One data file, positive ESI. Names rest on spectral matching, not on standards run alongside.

add_spectrum(Id=1, Precursor=455.2506, Charge="1+", mz_array=np.array([70.0649, 245.1136, 342.1668, 183.1492, 211.1442, 86.0961, 98.0597, 136.0616, 126.0547, 455.2492, 245.0851, 245.1416, 253.0923, 136.0733]), intensity_array=np.array([100, 50, 39, 34, 25, 17, 10, 8, 6, 4, 3, 3, 2, 2]), ion=["C4H8N+", "C10H17N2O5+", "C15H24N3O6+ (loss of C6H11NO)", "C10H19N2O+", "C11H19N2O2+", "C5H12N+", "C5H8NO+", "", "C6H8NO2+", "C21H35N4O7+ precursor", "", "", "", ""])
Interpretation: C21H35N4O7+; most likely C21H34N4O7 as [M+H]+. No structure assigned. Likely class: Polypeptides. Confidence 1.00. It comes off at 2.2 min.
Possible structures for C21H34N4O7 [M+H]+ (probability): CC(C)CC(N)C(=O)N1CCCC1C(=O)N1CCCC1C(=O)NC(CCC(=O)O)C(=O)O (in silico) 9% | CCC(C)C(N)C(=O)N1CCCC1C(=O)N1CCCC1C(=O)NC(CCC(=O)O)C(=O)O (in silico) 9% | something else 82%

add_spectrum(Id=2, Precursor=311.1246, Charge="1+", mz_array=np.array([136.0757, 165.0547, 84.0443, 123.0440, 182.0813, 119.0491, 147.0440, 130.0499, 202.0863, 91.0541, 95.0490, 248.0923]), intensity_array=np.array([100, 63, 48, 36, 27, 25, 24, 14, 11, 5, 4, 3]), ion=["C8H10NO+ tyrosine immonium", "C9H9O3+ (loss of C5H10N2O3)", "C4H6NO+", "C7H7O2+ (loss of C7H12N2O4)", "C9H12NO3+ (loss of C5H7NO3)", "C8H7O+ (loss of C6H12N2O5)", "C9H7O2+ (loss of C5H12N2O4)", "C5H8NO3+ (loss of C9H11NO3)", "C12H12NO2+ (loss of C2H7NO4)", "C7H7+ benzyl/tropylium", "C6H7O+", "C13H14NO4+ (loss of CH5NO2)"])
Interpretation: Neutral formula C14H18N2O6 ([M+H]+); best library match Glutamyltyrosine, SMILES c1cc(O)ccc1CC(NC(=O)CCC(N)C(=O)O)C(=O)O. It comes off at 1.8 min.

add_spectrum(Id=3, Precursor=219.1343, Charge="1+", mz_array=np.array([60.0443, 86.0963, 132.1019, 84.0444, 203.1435, 87.0554, 173.1281, 181.8075, 121.1008, 72.0810, 120.0435, 55.0541, 154.9418]), intensity_array=np.array([100, 57, 16, 6, 4, 4, 4, 3, 3, 3, 3, 3, 2]), ion=["C2H6NO+ (loss of C7H13NO3)", "C5H12N+ (loss of C4H7NO4)", "C6H14NO2+ (loss of C3H5NO2)", "", "", "C3H7N2O+ (loss of C6H12O3)", "C8H17N2O2+ (loss of CH2O2)", "", "", "C4H10N+ (loss of C5H9NO4)", "", "", ""])
Interpretation: Formula C9H18N2O4, ion [M+H]+. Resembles Serylleucine (CC(C)CC(NC(=O)C(N)CO)C(=O)O) but not peak for peak; possibly an isomer. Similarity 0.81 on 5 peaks. It comes off at 2.3 min.

add_spectrum(Id=4, Precursor=298.1294, Charge="1+", mz_array=np.array([120.0805, 234.1127, 132.0805, 131.0575, 91.0539, 262.1076, 130.0649, 144.0805, 87.0312, 156.0805, 103.0539, 280.1186, 216.1022, 198.0909]), intensity_array=np.array([100, 73, 58, 43, 36, 31, 27, 25, 24, 23, 17, 15, 13, 12]), ion=["C8H10N+ (loss of C6H10O6)", "C13H16NO3+ (loss of CH2O2 + H2O)", "C9H10N+ (loss of C5H10O6)", "", "C7H7+", "C14H16NO4+ (loss of 2 H2O)", "C9H8N+ (loss of C5H12O6)", "C10H10N+ (loss of C4H10O6)", "", "C11H10N+ (loss of C3H10O6)", "C8H7+ (loss of C6H13NO6)", "C14H18NO5+ (loss of H2O)", "C13H14NO2+ (loss of CH6O4)", "C13H12NO+ (loss of CH8O5)"])
Interpretation: C14H20NO6+; most likely C14H19NO6 as [M+H]+. No structure assigned. Likely class: Carboxylic acids and derivatives. Confidence 0.96. It comes off at 2.0 min.
Possible structures for C14H19NO6 [M+H]+ (probability): O=C(O)C(Cc1ccccc1)NCC1(O)OCC(O)C1O 28% | O=CC(NC(Cc1ccccc1)C(=O)O)C(O)C(O)CO (in silico) 5% | O=C(O)C(Cc1ccccc1)N=CC(O)C(O)C(O)CO (in silico) 3% | something else 64%

add_spectrum(Id=5, Precursor=384.1162, Charge="1+", mz_array=np.array([252.0728, 162.0775, 136.0618, 234.0624, 188.0568, 192.0516, 206.0675, 384.1156]), intensity_array=np.array([100, 15, 11, 10, 7, 6, 5, 2]), ion=["C9H10N5O4+ (loss of C5H8O4)", "C7H8N5+", "C5H6N5+ protonated adenine", "C9H8N5O3+ (loss of C5H10O5)", "C8H6N5O+ (loss of C6H12O7)", "C7H6N5O2+ (loss of C7H12O6)", "C8H8N5O2+ (loss of C6H10O6)", "C14H18N5O8+ precursor"])
Interpretation: Level 2: S-N6-succinyladenosine | C14H17N5O8 | [M+H]+ | O=C(O)CC(Nc1ncnc2c1ncn2C1OC(CO)C(O)C1O)C(=O)O A positional isomer or stereoisomer could give the same spectrum. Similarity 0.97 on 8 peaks. It comes off at 1.8 min.

add_spectrum(Id=6, Precursor=271.1296, Charge="1+", mz_array=np.array([70.0651, 190.0864, 148.0757, 181.0974, 235.1080, 162.0915, 208.0971, 189.1025, 138.0549, 253.1186, 146.0964, 174.0915, 166.0500, 218.0812]), intensity_array=np.array([100, 35, 11, 11, 10, 9, 7, 5, 4, 4, 3, 3, 3, 3]), ion=["C4H8N+", "C11H12NO2+ (loss of CH7NO3)", "C9H10NO+ (loss of C3H9NO4)", "C9H13N2O2+ (loss of C3H6O3)", "C12H15N2O3+ (loss of 2 H2O)", "C10H12NO+ (loss of C2H7NO4)", "C11H14NO3+ (loss of CH5NO2)", "C11H13N2O+ (loss of CH6O4)", "C7H8NO2+ (loss of C5H11NO3)", "", "", "", "", ""])
Interpretation: Composition C12H19N2O5+; not identified further. Confidence 0.91. It comes off at 2.2 min.

add_spectrum(Id=7, Precursor=368.1207, Charge="1+", mz_array=np.array([252.0728, 162.0775, 136.0618, 234.0624, 188.0568, 192.0517, 206.0674, 117.0545, 99.0440, 71.0490, 73.0283, 148.0618]), intensity_array=np.array([100, 27, 21, 14, 13, 11, 7, 6, 4, 3, 3, 2]), ion=["C9H10N5O4+ (loss of C5H8O3)", "C7H8N5+", "C5H6N5+", "C9H8N5O3+ (loss of C5H10O4)", "C8H6N5O+ (loss of C6H12O6)", "C7H6N5O2+ (loss of C7H12O5)", "C8H8N5O2+ (loss of C6H10O5)", "C5H9O3+", "C5H7O2+", "", "", ""])
Interpretation: C14H18N5O7+; most likely C14H17N5O7 as [M+H]+. No structure assigned. Likely class: Purine nucleosides. Confidence 0.99. It comes off at 2.0 min.
Possible structures for C14H17N5O7 [M+H]+ (probability): O=C(O)CC(Nc1ncnc2c1ncn2C1CC(O)C(CO)O1)C(=O)O (in silico) 21% | something else 79%

add_spectrum(Id=8, Precursor=328.1398, Charge="1+", mz_array=np.array([137.0600, 292.1192, 119.0493, 114.0552, 147.0445, 136.0758, 179.0707, 107.0492, 250.1088, 168.0664, 108.0446, 310.1301, 148.0763, 131.0580]), intensity_array=np.array([100, 29, 28, 26, 24, 22, 21, 18, 18, 17, 13, 12, 11, 11]), ion=["C8H9O2+ (loss of C7H13NO5)", "C15H18NO5+ (loss of 2 H2O)", "C8H7O+", "C5H8NO2+", "C9H7O2+ (loss of C6H15NO5)", "C8H10NO+ (loss of C7H12O6)", "C10H11O3+ (loss of C5H11NO4)", "C7H7O+", "", "C8H10NO3+ (loss of C7H12O4)", "C6H6NO+", "", "C9H10NO+ (loss of C6H12O6)", ""])
Interpretation: C15H22NO7+; most likely C15H21NO7 as [M+H]+. No structure assigned. Confidence 0.92. It comes off at 2.1 min.

add_spectrum(Id=9, Precursor=344.1820, Charge="1+", mz_array=np.array([72.0807, 116.0706, 70.0650, 201.1240, 84.0443, 102.0550, 227.1040, 229.1188, 225.0954, 86.0962, 84.0808, 85.1148]), intensity_array=np.array([100, 82, 54, 32, 20, 19, 10, 9, 7, 5, 4, 4]), ion=["C4H10N+", "C5H10NO2+", "C4H8N+", "C9H17N2O3+ (loss of C6H9NO3)", "C4H6NO+", "C4H8NO2+", "", "C10H17N2O4+ (loss of C5H9NO2)", "", "C5H12N+", "", ""])
Interpretation: C15H26N3O6+; most likely C15H25N3O6 as [M+H]+. No structure assigned. Confidence 0.99. It comes off at 1.8 min.
Possible structures for C15H25N3O6 [M+H]+ (probability): Val-Glu-Pro, CC(C)C(N)C(=O)NC(CCC(=O)O)C(=O)N1CCCC1C(=O)O 38% | Glu-Val-Pro, CC(C)C(NC(=O)C(N)CCC(=O)O)C(=O)N1CCCC1C(=O)O 11% | something else 51%

add_spectrum(Id=10, Precursor=230.1027, Charge="1+", mz_array=np.array([69.0332, 142.0497, 184.0970, 55.0541, 72.0805, 101.0595, 85.0281, 130.0498, 56.0493, 71.0489, 84.0441, 230.1027, 70.0649, 57.0333]), intensity_array=np.array([100, 50, 46, 29, 25, 20, 19, 18, 18, 14, 14, 12, 10, 8]), ion=["C4H5O+ (loss of C6H11NO4)", "C6H8NO3+ (loss of C4H8O2)", "C9H14NO3+ (loss of CH2O2)", "C4H7+ (loss of C6H9NO5)", "C4H10N+ (loss of C6H6O5)", "C5H9O2+ (loss of C5H7NO3)", "C4H5O2+ (loss of C6H11NO3)", "C5H8NO3+ (loss of C5H8O2)", "C3H6N+ (loss of C7H10O5)", "C4H7O+ (loss of C6H9NO4)", "C4H6NO+ (loss of C6H10O4)", "C10H16NO5+ precursor", "C4H8N+ (loss of C6H8O5)", "C3H5O+ (loss of C7H11NO4)"])
Interpretation: Composition C10H16NO5+; not identified further. Confidence 1.00. It comes off at 1.8 min.

add_spectrum(Id=11, Precursor=242.1028, Charge="1+", mz_array=np.array([150.0914, 111.0678, 122.0964, 84.0443, 112.0756, 196.0968, 178.0864, 242.1025, 95.0491, 67.0541, 85.0284, 110.0600, 136.0757, 168.1021]), intensity_array=np.array([100, 42, 36, 33, 25, 24, 22, 20, 18, 16, 15, 11, 11, 8]), ion=["C9H12NO+ (loss of C2H4O4)", "", "C8H12N+ (loss of C3H4O5)", "C4H6NO+ (loss of C7H10O4)", "C6H10NO+ (loss of C5H6O4)", "C10H14NO3+ (loss of CH2O2)", "C10H12NO2+ (loss of CH2O2 + H2O)", "C11H16NO5+ precursor", "C6H7O+ (loss of C5H9NO4)", "C5H7+ (loss of C6H9NO5)", "C4H5O2+ (loss of C7H11NO3)", "C6H8NO+ (loss of C5H8O4)", "C8H10NO+ (loss of C3H6O4)", "C9H14NO2+ (loss of C2H2O3)"])
Interpretation: Composition C11H16NO5+; not identified further. Likely class: Carboxylic acids and derivatives. Confidence 0.99. It comes off at 1.9 min.

add_spectrum(Id=12, Precursor=203.1216, Charge="1+", mz_array=np.array([84.0805, 72.0805, 186.0947, 144.0476, 70.0648, 203.1212, 55.0541, 75.0260, 174.0951, 98.0597, 69.0333, 86.0962, 89.0343, 69.0696]), intensity_array=np.array([100, 52, 30, 10, 9, 8, 6, 5, 4, 3, 3, 3, 3, 3]), ion=["C5H10N+ (loss of C4H9NOS)", "C4H10N+ (loss of C5H9NOS)", "C9H16NOS+ (loss of NH3)", "C6H10NOS+ (loss of C3H9N)", "C4H8N+ (loss of C5H11NOS)", "C9H19N2OS+ precursor", "C4H7+ (loss of C5H12N2OS)", "C3H7S+ (loss of C6H12N2O)", "", "", "", "", "", ""])
Interpretation: Composition C9H19N2OS+; not identified further. Confidence 0.98. It comes off at 2.2 min.
Possible structures for C9H18N2OS [M+H]+ (probability): N-(4-aminobutyl)thiolane-3-carboxamide, NCCCCNC(=O)C1CCSC1 26% | C=CCSCC(=O)NCCCCN (in silico) 3% | something else 71%

add_spectrum(Id=13, Precursor=851.3530, Charge="1+", mz_array=np.array([191.1031, 648.2744, 320.1463, 463.2059, 138.0550, 128.0706, 301.1413, 173.0926, 186.0766, 257.1157, 851.3554, 329.1355, 302.1343, 204.0867]), intensity_array=np.array([100, 94, 83, 65, 51, 37, 36, 30, 27, 22, 21, 21, 18, 17]), ion=["", "", "", "", "C7H8NO2+", "C6H10NO2+", "C14H17N6O2+", "C7H13N2O3+", "", "C14H15N3O2+•", "C34H55N6O19+ precursor", "", "C12H20N3O6+", "C8H14NO5+"])
Interpretation: C34H55N6O19+; most likely C34H54N6O19 as [M+H]+. No structure assigned. Likely class: Carboxylic acids and derivatives. Confidence 0.94. It comes off at 1.8 min.
Possible structures for C34H54N6O19 [M+H]+ (probability): (NAG)(anNAM)-Aem, CC(=O)NC1C(OC2C3COC(O3)C(NC(C)=O)C2OC(C)C(=O)NC(C)C(=O)NC(CCC(=O)NC(CCCC(N)C(=O)O)C(=O)O)C(=O)O)OC(CO)C(O)C1O 6% | CC(=O)NC1C(OC2C3COC(O3)C(NC(C)=O)C2OC(C)C(=O)NC(C)C(=O)NC(CCC(=O)O)C(=O)NC(CCCC(N)C(=O)O)C(=O)O)OC(CO)C(O)C1O 5% | something else 89%

add_spectrum(Id=14, Precursor=450.1028, Charge="1+", mz_array=np.array([238.0934, 178.0723, 206.0673, 97.0283]), intensity_array=np.array([100, 61, 12, 4]), ion=["C9H12N5O3+", "C7H8N5O+", "C8H8N5O2+", "C5H5O2+"])
Interpretation: Composition C14H21N5O10P+; not identified further. Likely class: Purine nucleotides. Confidence 0.94. It comes off at 2.1 min.

add_spectrum(Id=15, Precursor=276.1086, Charge="1+", mz_array=np.array([138.0551, 126.0551, 144.0657, 96.0444, 84.0443, 98.0600, 109.0285, 97.0284, 81.0334, 69.0334, 168.0660, 60.0443]), intensity_array=np.array([100, 22, 21, 17, 14, 11, 5, 4, 3, 3, 3, 2]), ion=["C7H8NO2+ (loss of C4H10O5)", "C6H8NO2+ (loss of C5H10O5)", "C6H10NO3+ (loss of C5H8O4)", "C5H6NO+ (loss of C6H12O6)", "C4H6NO+ (loss of C7H12O6)", "C5H8NO+ (loss of C6H10O6)", "C6H5O2+ (loss of C5H13NO5)", "C5H5O2+ (loss of C6H13NO5)", "", "", "", ""])
Interpretation: Composition C11H18NO7+; not identified further. Likely class: Organooxygen compounds. Confidence 1.00. It comes off at 1.7 min.

add_spectrum(Id=16, Precursor=231.1344, Charge="1+", mz_array=np.array([98.0964, 84.0807, 144.1020, 70.0650, 231.1348, 56.0494, 142.0864, 55.0542, 128.0708, 185.1290, 82.0650, 116.0704, 96.0807, 112.0995]), intensity_array=np.array([100, 51, 14, 12, 11, 10, 9, 6, 5, 5, 4, 4, 3, 3]), ion=["C6H12N+ (loss of C4H7NO4)", "C5H10N+ (loss of C5H9NO4)", "C7H14NO2+ (loss of C3H5NO2)", "C4H8N+ (loss of C6H11NO4)", "C10H19N2O4+ precursor", "C3H6N+ (loss of C7H13NO4)", "C7H12NO2+ (loss of C3H7NO2)", "C4H7+ (loss of C6H12N2O4)", "C6H10NO2+ (loss of C4H9NO2)", "C9H17N2O2+ (loss of CH2O2)", "", "", "", ""])
Interpretation: C10H19N2O4+; most likely C10H18N2O4 as [M+H]+. No structure assigned. Likely class: Carboxylic acids and derivatives. Confidence 0.95. It comes off at 2.1 min.
Possible structures for C10H18N2O4 [M+H]+ (probability): 2-[4-(carboxymethyl)-1,4-diazocan-1-yl]acetic acid, O=C(O)CN1CCCCN(CC(=O)O)CC1 17% | something else 83%

add_spectrum(Id=17, Precursor=237.1239, Charge="1+", mz_array=np.array([219.1127, 237.1234, 191.1178, 165.0658, 177.0659, 137.0709, 149.0709, 55.0543, 195.0763, 178.1102, 121.0760, 177.1022]), intensity_array=np.array([100, 81, 32, 31, 13, 13, 12, 10, 7, 5, 3, 3]), ion=["C12H15N2O2+ (loss of H2O)", "C12H17N2O3+ precursor", "C11H15N2O+ (loss of CH2O2)", "C8H9N2O2+ (loss of C4H8O)", "C9H9N2O2+ (loss of C3H8O)", "C7H9N2O+ (loss of C5H8O2)", "C8H9N2O+ (loss of C4H8O2)", "C4H7+ (loss of C8H10N2O3)", "C9H11N2O3+ (loss of C3H6)", "", "", ""])
Interpretation: C12H17N2O3+; most likely C12H16N2O3 as [M+H]+. No structure assigned. Confidence 0.96. It comes off at 2.3 min.

add_spectrum(Id=18, Precursor=241.0824, Charge="1+", mz_array=np.array([195.0762, 177.0658, 149.0707, 165.0657, 138.0548, 67.0541, 166.0497, 223.0714, 121.0758, 81.0697, 135.0551, 55.0541, 92.0493, 95.0853]), intensity_array=np.array([100, 90, 51, 46, 33, 30, 27, 26, 25, 23, 22, 22, 21, 21]), ion=["C9H11N2O3+ (loss of CH2O2)", "C9H9N2O2+ (loss of CH2O2 + H2O)", "C8H9N2O+ (loss of C2H4O4)", "C8H9N2O2+ (loss of C2H4O3)", "C7H8NO2+ (loss of C3H5NO3)", "C5H7+ (loss of C5H6N2O5)", "C8H8NO3+ (loss of C2H5NO2)", "C10H11N2O4+ (loss of H2O)", "C7H9N2+ (loss of C3H4O5)", "C6H9+ (loss of C4H4N2O5)", "C7H7N2O+ (loss of C3H6O4)", "C4H7+ (loss of C6H6N2O5)", "C6H6N+ (loss of C4H7NO5)", "C7H11+ (loss of C3H2N2O5)"])
Interpretation: Composition C10H13N2O5+; not identified further. Confidence 1.00. It comes off at 1.8 min.

add_spectrum(Id=19, Precursor=543.2780, Charge="1+", mz_array=np.array([245.1141, 157.1335, 359.1573, 299.1725, 86.0962, 87.0549, 325.1040, 227.1042, 185.1293, 136.0620, 177.1937, 285.0730, 81.9982]), intensity_array=np.array([100, 30, 16, 13, 10, 8, 8, 5, 4, 4, 3, 3, 3]), ion=["", "C8H17N2O+", "", "", "C5H12N+", "C3H7N2O+", "C14H17N2O7+", "C11H11N6+", "C9H17N2O2+", "", "", "", ""])
Interpretation: C23H39N6O9+; most likely C23H38N6O9 as [M+H]+. No structure assigned. Likely class: Polypeptides. Confidence 0.99. It comes off at 2.2 min.

add_spectrum(Id=20, Precursor=957.3681, Charge="1+", mz_array=np.array([204.0871, 138.0550, 186.0764, 168.0657, 126.0548, 144.0657, 479.1870, 957.3615, 389.1670, 255.0677, 169.1483, 98.0598, 121.0323]), intensity_array=np.array([100, 83, 49, 25, 16, 14, 9, 8, 6, 4, 4, 3, 3]), ion=["C8H14NO5+", "C7H8NO2+", "C8H12NO4+", "C8H10NO3+", "C6H8NO2+", "C6H10NO3+", "", "C38H61N4O24+ precursor", "", "", "", "", ""])
Interpretation: Composition C38H61N4O24+; not identified further. Likely class: Organooxygen compounds. Confidence 0.90. It comes off at 1.8 min.
Possible structures (probability): CC(=O)NC1C(OC2C(CO)OC(OC3C(CO)OC(OC4C5COC(O5)C(NC(C)=O)C4OC(C)C(=O)O)C(NC(C)=O)C3O)C(NC(C)=O)C2OC(C)C(=O)O)OC(CO)C(O)C1O as [M+H]+ 27% | opyranose, CC(=O)NC1C(OC2C(CO)OC(OC3C(CO)OC(OC4C(CO)OC(O)C(NC(C)=O)C4OC(C)C(=O)O)C(NC(C)=O)C3O)C(NC(C)=O)C2OC(C)C(=O)O)OC(CO)C(O)C1O as [M+H-H2O]+ 11% | CC(=O)NC1C(O)OC(CO)C(OC2OC(CO)C(OC3OC(CO)C(OC4OC(CO)C(O)C(OC(C)C(=O)O)C4NC(C)=O)C(O)C3NC(C)=O)C(OC(C)C(=O)O)C2NC(C)=O)C1O as [M+H-H2O]+ 8% | something else 54%

add_spectrum(Id=21, Precursor=212.0782, Charge="1+", mz_array=np.array([151.0616, 126.0662, 168.0882, 111.0428, 153.0646, 136.0620, 136.0381, 127.0616, 99.0666, 83.0478, 109.0509, 108.0432, 67.0291, 98.0588]), intensity_array=np.array([100, 44, 38, 31, 28, 17, 17, 14, 7, 7, 6, 5, 4, 3]), ion=["C6H7N4O+ (loss of CH3NO2)", "C5H8N3O+ (loss of C2H2N2O2)", "C6H10N5O+ (loss of CO2)", "C4H5N3O+•", "", "C5H6N5+ (loss of C2H4O3)", "C5H4N4O+•", "C4H7N4O+ (loss of C3H3NO2)", "", "", "C4H5N4+ (loss of C3H5NO3)", "", "C3H3N2+ (loss of C4H7N3O3)", ""])
Interpretation: C7H10N5O3+; most likely C7H9N5O3 as [M+H]+. No structure assigned. Confidence 0.92. It comes off at 1.9 min.

add_spectrum(Id=22, Precursor=423.1887, Charge="1+", mz_array=np.array([120.0807, 201.0872, 147.0764, 276.1214, 320.1615, 84.0443, 70.0650, 131.0492, 213.0874, 102.0548, 130.0498, 186.0753, 173.0922, 303.1353]), intensity_array=np.array([100, 45, 23, 14, 12, 12, 10, 9, 9, 7, 7, 7, 6, 6]), ion=["C8H10N+", "C8H13N2O4+", "C5H11N2O3+", "", "", "C4H6NO+", "C4H8N+", "C9H7O+", "C9H13N2O4+", "C4H8NO2+", "C5H8NO3+", "C8H12NO4+", "C7H13N2O3+", ""])
Interpretation: C19H27N4O7+; most likely C19H26N4O7 as [M+H]+. No structure assigned. Likely class: Polypeptides. Confidence 0.99. It comes off at 2.0 min.

add_spectrum(Id=23, Precursor=213.1604, Charge="1+", mz_array=np.array([141.1021, 72.0805, 213.1601, 195.1492, 55.0541, 81.0696, 70.0649, 67.0540, 69.0696, 164.1308, 95.0852, 97.0646, 93.0696, 163.1229]), intensity_array=np.array([100, 32, 26, 9, 8, 7, 7, 7, 6, 6, 5, 5, 4, 4]), ion=["C7H13N2O+ (loss of C4H8O)", "C4H10N+ (loss of C7H11NO2)", "C11H21N2O2+ precursor", "C11H19N2O+ (loss of H2O)", "C4H7+ (loss of C7H14N2O2)", "C6H9+ (loss of C5H12N2O2)", "C4H8N+ (loss of C7H13NO2)", "C5H7+ (loss of C6H14N2O2)", "C5H9+ (loss of C6H12N2O2)", "", "C7H11+ (loss of C4H10N2O2)", "C6H9O+ (loss of C5H12N2O)", "C7H9+ (loss of C4H12N2O2)", ""])
Interpretation: Composition C11H21N2O2+; not identified further. Confidence 0.99. It comes off at 2.2 min.

add_spectrum(Id=24, Precursor=227.1032, Charge="1+", mz_array=np.array([121.0761, 135.0918, 163.0868, 191.0817, 149.0711, 209.0924, 107.0604, 67.0543, 81.0699, 95.0856, 133.0761, 55.0543, 179.0818, 137.0711]), intensity_array=np.array([100, 63, 59, 43, 36, 31, 29, 17, 16, 16, 16, 15, 13, 12]), ion=["C7H9N2+ (loss of C3H6O4)", "C8H11N2+ (loss of C2H4O4)", "C9H11N2O+ (loss of CH2O2 + H2O)", "C10H11N2O2+ (loss of 2 H2O)", "C8H9N2O+ (loss of C2H6O3)", "C10H13N2O3+ (loss of H2O)", "C6H7N2+ (loss of C4H8O4)", "C5H7+ (loss of C5H8N2O4)", "C6H9+ (loss of C4H6N2O4)", "C7H11+ (loss of C3H4N2O4)", "C8H9N2+ (loss of C2H6O4)", "C4H7+ (loss of C6H8N2O4)", "C9H11N2O2+ (loss of CH4O2)", "C7H9N2O+ (loss of C3H6O3)"])
Interpretation: Composition C10H15N2O4+; not identified further. Confidence 1.00. It comes off at 1.9 min.

add_spectrum(Id=25, Precursor=209.0925, Charge="1+", mz_array=np.array([121.0759, 70.0649, 163.0867, 135.0917, 191.0818, 72.0806, 84.0442, 191.1183, 209.0926, 93.0697, 107.0852, 79.0540, 81.0696, 107.0603]), intensity_array=np.array([100, 43, 23, 17, 12, 9, 6, 5, 4, 4, 4, 4, 3, 3]), ion=["C7H9N2+ (loss of C3H4O3)", "C4H8N+ (loss of C6H5NO3)", "C9H11N2O+ (loss of CH2O2)", "C8H11N2+ (loss of C2H2O3)", "C10H11N2O2+ (loss of H2O)", "C4H10N+ (loss of C6H3NO3)", "C4H6NO+ (loss of C6H7NO2)", "", "C10H13N2O3+ precursor", "", "", "", "", ""])
Interpretation: Composition C10H13N2O3+; not identified further. Confidence 0.97. Co-elutes with scan 24, which gives this ion as a fragment: possibly formed in the source. It comes off at 1.9 min.

add_spectrum(Id=26, Precursor=280.1186, Charge="1+", mz_array=np.array([120.0808, 132.0809, 234.1130, 91.0542, 131.0579, 87.0315, 130.0652, 156.0810, 144.0810, 103.0543, 262.1081, 85.0284, 216.1024, 105.0699]), intensity_array=np.array([100, 54, 47, 45, 43, 42, 38, 29, 26, 22, 15, 13, 12, 12]), ion=["C8H10N+ (loss of C6H8O5)", "C9H10N+ (loss of C5H8O5)", "C13H16NO3+ (loss of CH2O2)", "C7H7+ (loss of C7H11NO5)", "", "", "C9H8N+ (loss of C5H10O5)", "C11H10N+ (loss of C3H8O5)", "C10H10N+ (loss of C4H8O5)", "C8H7+ (loss of C6H11NO5)", "C14H16NO4+ (loss of H2O)", "C4H5O2+ (loss of C10H13NO3)", "C13H14NO2+ (loss of CH2O2 + H2O)", "C8H9+ (loss of C6H9NO5)"])
Interpretation: Composition C14H18NO5+; not identified further. Confidence 1.00. It comes off at 2.0 min.

add_spectrum(Id=27, Precursor=246.1341, Charge="1+", mz_array=np.array([84.0441, 182.1176, 130.0496, 81.0696, 85.0281, 116.1067, 154.1225, 200.1282, 86.0598, 70.0648, 99.0801, 98.0961, 57.0333, 115.0988]), intensity_array=np.array([100, 67, 43, 34, 34, 25, 24, 20, 13, 12, 11, 10, 9, 9]), ion=["C4H6NO+ (loss of C7H14O4)", "C10H16NO2+ (loss of CH2O2 + H2O)", "C5H8NO3+ (loss of C6H12O2)", "C6H9+ (loss of C5H11NO5)", "C4H5O2+ (loss of C7H15NO3)", "C6H14NO+ (loss of C5H6O4)", "C9H16NO+ (loss of C2H4O4)", "C10H18NO3+ (loss of CH2O2)", "C4H8NO+ (loss of C7H12O4)", "C4H8N+ (loss of C7H12O5)", "C6H11O+ (loss of C5H9NO4)", "C6H12N+ (loss of C5H8O5)", "C3H5O+ (loss of C8H15NO4)", ""])
Interpretation: C11H20NO5+; most likely C11H19NO5 as [M+H]+. No structure assigned. Likely class: Carboxylic acids and derivatives. Confidence 0.99. It comes off at 1.9 min.

add_spectrum(Id=28, Precursor=282.0840, Charge="1+", mz_array=np.array([218.0677, 194.0674, 236.0784, 122.0710, 246.0630, 134.0962, 123.0747, 264.0732, 203.0442, 81.0443, 190.0722, 195.0514, 191.0566, 167.0565]), intensity_array=np.array([100, 98, 94, 40, 37, 26, 25, 25, 24, 21, 18, 17, 15, 12]), ion=["C9H8N5O2+ (loss of CH2O2 + H2O)", "C7H8N5O2+ (loss of C3H4O3)", "C9H10N5O3+ (loss of CH2O2)", "C6H8N3+ (loss of C4H4N2O5)", "C10H8N5O3+ (loss of 2 H2O)", "", "", "C10H10N5O4+ (loss of H2O)", "", "C4H5N2+", "C8H8N5O+ (loss of C2H4O4)", "C7H7N4O3+ (loss of C3H5NO2)", "C8H7N4O2+ (loss of C2H5NO3)", "C6H7N4O2+ (loss of C4H5NO3)"])
Interpretation: C10H12N5O5+; most likely C10H11N5O5 as [M+H]+. No structure assigned. Confidence 0.98. It comes off at 1.8 min.

add_spectrum(Id=29, Precursor=266.0891, Charge="1+", mz_array=np.array([194.0677, 220.0837, 167.0562, 195.0521, 248.0786, 70.0651, 230.0682, 84.0808, 72.0806]), intensity_array=np.array([100, 42, 15, 12, 7, 6, 6, 5, 4]), ion=["C7H8N5O2+ (loss of C3H4O2)", "C9H10N5O2+ (loss of CH2O2)", "C6H7N4O2+ (loss of C4H5NO2)", "", "C10H10N5O3+ (loss of H2O)", "C4H8N+ (loss of C6H4N4O4)", "C10H8N5O2+ (loss of 2 H2O)", "", ""])
Interpretation: C10H12N5O4+; most likely C10H11N5O4 as [M+H]+. No structure assigned. Likely class: Pteridines and derivatives. Confidence 0.89. It comes off at 2.1 min.
Possible structures for C10H11N5O4 [M+H]+ (probability): CC(O)C(=O)c1nc2c(O)nc(=N)[nH]c2n(C)c1=O (in silico) 19% | something else 81%

add_spectrum(Id=30, Precursor=275.1246, Charge="1+", mz_array=np.array([138.0551, 144.0656, 126.0550, 96.0443, 98.0600, 84.0443, 109.0284, 97.0284, 168.0659, 70.0650, 69.0334, 81.0334, 186.0766, 72.0807]), intensity_array=np.array([100, 19, 18, 15, 11, 9, 4, 4, 3, 3, 3, 3, 3, 2]), ion=["C7H8NO2+ (loss of C4H11NO4)", "C6H10NO3+ (loss of C5H9NO3)", "C6H8NO2+ (loss of C5H11NO4)", "C5H6NO+ (loss of C6H13NO5)", "C5H8NO+ (loss of C6H11NO5)", "C4H6NO+ (loss of C7H13NO5)", "C6H5O2+ (loss of C5H14N2O4)", "", "", "", "", "", "", ""])
Interpretation: Composition C11H19N2O6+; not identified further. Likely class: Organooxygen compounds. Confidence 0.98. It comes off at 1.7 min.

add_spectrum(Id=31, Precursor=250.0939, Charge="1+", mz_array=np.array([164.0568, 190.0723, 59.0489, 136.0618, 84.0441, 87.0438, 75.0632, 165.0409, 74.0598, 56.0494, 120.0655, 121.0506, 85.0475, 102.0547]), intensity_array=np.array([100, 16, 12, 9, 8, 5, 5, 4, 4, 4, 4, 3, 3, 3]), ion=["C6H6N5O+ (loss of C4H6O2)", "C8H8N5O+ (loss of C2H4O2)", "C3H7O+ (loss of C7H5N5O2)", "C5H6N5+ (loss of C5H6O3)", "C4H6NO+ (loss of C6H6N4O2)", "C4H7O2+ (loss of C6H5N5O)", "", "C6H5N4O2+ (loss of C4H7NO)", "C3H8NO+ (loss of C7H4N4O2)", "C3H6N+ (loss of C7H6N4O3)", "", "", "", ""])
Interpretation: C10H12N5O3+; most likely C10H11N5O3 as [M+H]+. No structure assigned. Confidence 0.90. It comes off at 2.0 min.

add_spectrum(Id=32, Precursor=431.2148, Charge="1+", mz_array=np.array([70.0650, 157.0973, 185.0924, 229.1190, 183.1130, 102.0549, 227.1034, 199.1081, 314.1362, 84.0443, 344.1832, 72.0808, 136.0621, 118.0864]), intensity_array=np.array([100, 90, 35, 30, 23, 22, 21, 20, 19, 16, 11, 10, 9, 9]), ion=["C4H8N+", "C7H13N2O2+", "C8H13N2O3+", "C10H17N2O4+", "C9H15N2O2+", "C4H8NO2+", "C10H15N2O4+", "C9H15N2O3+", "", "C4H6NO+", "", "C4H10N+", "", "C5H12NO2+"])
Interpretation: C18H31N4O8+; most likely C18H30N4O8 as [M+H]+. No structure assigned. Likely class: Polypeptides. Confidence 0.95. It comes off at 2.3 min.
Possible structures for C18H30N4O8 [M+H]+ (probability): CC(C)C(NC(=O)C(CCC(=O)O)NC(=O)C1CCCN1C(=O)C(N)CO)C(=O)O (in silico) 18% | something else 82%

add_spectrum(Id=33, Precursor=252.0732, Charge="1+", mz_array=np.array([162.0773, 136.0616, 206.0672, 192.0515, 188.0566, 252.0726, 167.0563, 195.0511, 148.0616, 234.0621, 194.0671, 121.0508, 127.0500, 135.0663]), intensity_array=np.array([100, 85, 83, 27, 20, 15, 13, 12, 12, 11, 10, 6, 5, 4]), ion=["C7H8N5+ (loss of C2H2O4)", "C5H6N5+ (loss of C4H4O4)", "C8H8N5O2+ (loss of CH2O2)", "C7H6N5O2+ (loss of C2H4O2)", "C8H6N5O+ (loss of CH2O2 + H2O)", "C9H10N5O4+ precursor", "C6H7N4O2+ (loss of C3H3NO2)", "C7H7N4O3+ (loss of C2H3NO)", "C6H6N5+ (loss of C3H4O4)", "C9H8N5O3+ (loss of H2O)", "C7H8N5O2+ (loss of C2H2O2)", "C5H5N4+ (loss of C4H5NO4)", "C5H7N2O2+ (loss of C4H3N3O2)", ""])
Interpretation: Composition C9H10N5O4+; not identified further. Likely class: Carboxylic acids and derivatives. Confidence 1.00. It comes off at 1.9 min.

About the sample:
Organism: Burkholderia
MS platform: Orbitrap ID-X
Run details: method: Orbitrap ID-X LC-MS/MS; medium: M20; extract: methanol pellet extraction
Dataset: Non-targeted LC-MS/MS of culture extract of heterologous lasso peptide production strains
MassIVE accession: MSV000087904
